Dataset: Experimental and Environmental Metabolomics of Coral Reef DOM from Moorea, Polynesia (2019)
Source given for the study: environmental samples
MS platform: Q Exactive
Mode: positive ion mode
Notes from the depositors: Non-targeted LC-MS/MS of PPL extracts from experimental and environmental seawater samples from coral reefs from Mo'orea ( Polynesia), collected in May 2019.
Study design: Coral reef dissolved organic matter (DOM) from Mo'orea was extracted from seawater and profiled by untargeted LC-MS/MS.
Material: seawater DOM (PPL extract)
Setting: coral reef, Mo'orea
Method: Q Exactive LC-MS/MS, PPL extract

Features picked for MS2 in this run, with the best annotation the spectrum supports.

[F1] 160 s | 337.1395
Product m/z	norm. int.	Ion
274.108	8	C15H16NO4+ loss of CH5NO2
277.119	10	C14H17N2O4+ loss of C2H4O2
291.133	13
301.117	8
305.114	9	C15H17N2O5+ loss of CH4O
319.092	8
319.129	48	C16H19N2O5+ loss of H2O
319.166	10
320.116	11
337.140	100	precursor
Assignment: Ion C16H21N2O6+, likely [M+H]+ of C16H20N2O6; structure open. Confidence 0.76.

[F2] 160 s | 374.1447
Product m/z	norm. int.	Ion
115.039	20	C5H7O3+
140.071	26
172.097	100	C8H14NO3+
275.092	29	C15H15O5+ loss of CH9NO4
293.103	36	C15H17O6+ loss of CH7NO3
303.087	20	C16H15O6+ loss of H9NO3
311.113	24	C15H19O7+ loss of CH5NO2
321.098	46	C16H17O7+ loss of 2 H2O + NH3
339.108	58	C16H19O8+ loss of H2O + NH3
357.119	26	C16H21O9+ loss of NH3
Assignment: Ion formula C16H24NO9+; adduct and structure open. Confidence 1.00.

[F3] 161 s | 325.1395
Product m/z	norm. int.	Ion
140.071	13	C7H10NO2+ loss of C8H11NO4
261.122	12
262.107	15	C14H16NO4+ loss of CH5NO2
279.134	18	C14H19N2O4+ loss of CH2O2
289.117	16
290.102	12	C15H16NO5+ loss of H2O + NH3
307.129	56	C15H19N2O5+ loss of H2O
307.166	11
308.111	26
325.140	100	precursor
Assignment: Ion formula C15H21N2O6+; adduct and structure open. Confidence 0.99.
